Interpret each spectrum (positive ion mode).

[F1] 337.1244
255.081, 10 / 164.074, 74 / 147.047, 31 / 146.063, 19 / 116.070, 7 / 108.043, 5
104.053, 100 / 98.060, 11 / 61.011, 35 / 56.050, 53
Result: Ion C13H25N2O4S2+, likely [M+H]+ of C13H24N2O4S2; structure open. Likely class: Carboxylic acids and derivatives. Confidence 0.99. Retention 286 s.
Fragment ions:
- 56.050 = C3H6N+
- 61.011 = C2H5S+
- 98.060 = C5H8NO+
- 104.053 = C4H10NS+
- 108.043 = C6H6NO+
- 116.070 = C5H10NO2+
- 146.063 = C6H12NOS+
- 147.047 = C6H11O2S+
- 164.074 = C6H14NO2S+
Chance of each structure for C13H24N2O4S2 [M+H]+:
- COC(=O)C(CCSC)NC(=O)C(CCSC)NC(C)=O (in silico) (0.20)
- none of these (0.80)

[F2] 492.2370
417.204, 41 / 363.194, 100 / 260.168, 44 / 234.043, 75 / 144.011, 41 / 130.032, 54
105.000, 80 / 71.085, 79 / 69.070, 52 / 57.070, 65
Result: Ion C21H38N3O8S+, likely [M+H]+ of C21H37N3O8S; structure open. Likely class: Carboxylic acids and derivatives. Confidence 0.99. Retention 331 s.
Fragment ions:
- 57.070 = C4H9+
- 69.070 = C5H9+
- 71.085 = C5H11+
- 105.000 = C3H5O2S+
- 130.032 = C5H8NOS+
- 144.011 = C5H6NO2S+
- 234.043 = C8H12NO5S+
- 260.168 = C13H26NO2S+
- 363.194 = C16H31N2O5S+
- 417.204 = C19H33N2O6S+ (C2H5NO2 lost)
Chance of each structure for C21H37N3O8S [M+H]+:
- CCCCC(CC)COC(=O)CCSCC(NC(=O)CCC(N)C(=O)O)C(=O)NCC(=O)O (in silico) (0.13)
- CCCCCCCCOC(=O)CCSCC(NC(=O)CCC(N)C(=O)O)C(=O)NCC(=O)O (in silico) (0.04)
- none of these (0.83)

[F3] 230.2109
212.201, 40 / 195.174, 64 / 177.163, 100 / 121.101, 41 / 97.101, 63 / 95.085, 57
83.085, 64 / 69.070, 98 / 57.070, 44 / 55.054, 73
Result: Ion formula C13H28NO2+; adduct and structure open. Likely class: Fatty Acyls. Confidence 0.99. Retention 334 s.
Fragment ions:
- 55.054 = C4H7+
- 57.070 = C4H9+
- 69.070 = C5H9+
- 83.085 = C6H11+
- 95.085 = C7H11+
- 97.101 = C7H13+
- 121.101 = C9H13+
- 177.163 = C13H21+ (2 H2O + NH3 lost)
- 195.174 = C13H23O+ (H2O + NH3 lost)
- 212.201 = C13H26NO+ (H2O lost)

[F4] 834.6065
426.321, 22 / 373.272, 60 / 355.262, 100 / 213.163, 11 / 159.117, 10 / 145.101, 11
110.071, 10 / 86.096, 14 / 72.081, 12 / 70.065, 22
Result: Ion formula C48H84NO10+; adduct and structure open. This ion alone may not settle the call. Confidence 0.91. Retention 368 s.
Fragment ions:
- 70.065 = C4H8N+
- 72.081 = C4H10N+
- 86.096 = C5H12N+
- 145.101 = C11H13+
- 159.117 = C12H15+
- 213.163 = C16H21+
- 355.262 = C24H35O2+
- 373.272 = C24H37O3+
- 426.321 = C24H44NO5+

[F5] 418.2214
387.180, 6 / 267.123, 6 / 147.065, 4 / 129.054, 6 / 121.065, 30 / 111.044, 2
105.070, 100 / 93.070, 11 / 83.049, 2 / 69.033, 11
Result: Formula C22H29N5O2 ([M+Na]+), rings plus double bonds: 11. No structure assigned. Retention 373 s.
Fragment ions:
- 69.033 = C4H5O+
- 93.070 = C7H9+
- 105.070 = C8H9+
- 121.065 = C8H9O+
- 387.180 = C21H24N4NaO2+ (CH5N lost)

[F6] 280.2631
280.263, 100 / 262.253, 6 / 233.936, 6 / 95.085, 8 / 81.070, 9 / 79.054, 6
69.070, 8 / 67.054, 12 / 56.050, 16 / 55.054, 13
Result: Ion formula C18H34NO+; adduct and structure open. Confidence 1.00. Retention 383 s.
Fragment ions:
- 55.054 = C4H7+
- 56.050 = C3H6N+
- 67.054 = C5H7+
- 69.070 = C5H9+
- 79.054 = C6H7+
- 81.070 = C6H9+
- 95.085 = C7H11+
- 262.253 = C18H32N+ (H2O lost)
- 280.263 = C18H34NO+ (precursor)

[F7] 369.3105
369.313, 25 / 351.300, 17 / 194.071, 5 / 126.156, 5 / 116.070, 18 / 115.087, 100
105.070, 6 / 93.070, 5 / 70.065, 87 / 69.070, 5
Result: Ion C21H41N2O3+, likely [M+H]+ of C21H40N2O3; structure open. Likely class: Carboxylic acids and derivatives. Confidence 0.81. Retention 387 s.
Fragment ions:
- 69.070 = C5H9+
- 70.065 = C4H8N+
- 93.070 = C7H9+
- 105.070 = C8H9+
- 115.087 = C5H11N2O+
- 116.070 = C5H10NO2+
- 351.300 = C21H39N2O2+ (H2O lost)
- 369.313 = C21H41N2O3+ (precursor)

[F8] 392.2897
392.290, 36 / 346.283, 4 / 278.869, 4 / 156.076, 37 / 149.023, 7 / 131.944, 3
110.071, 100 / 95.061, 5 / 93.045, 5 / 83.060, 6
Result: Ion C22H38N3O3+, likely [M+H]+ of C22H37N3O3; structure open. Likely class: Carboxylic acids and derivatives. Confidence 1.00. Retention 389 s.
Fragment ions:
- 83.060 = C4H7N2+
- 93.045 = C5H5N2+
- 95.061 = C5H7N2+
- 110.071 = C5H8N3+
- 149.023 = C8H5O3+
- 156.076 = C6H10N3O2+
- 392.290 = C22H38N3O3+ (precursor)

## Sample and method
Source: Mus musculus
MS platform: Q Exactive
Material: liver
Extract: 70% methanol
Data set: BAAT knockout mouse metabolome
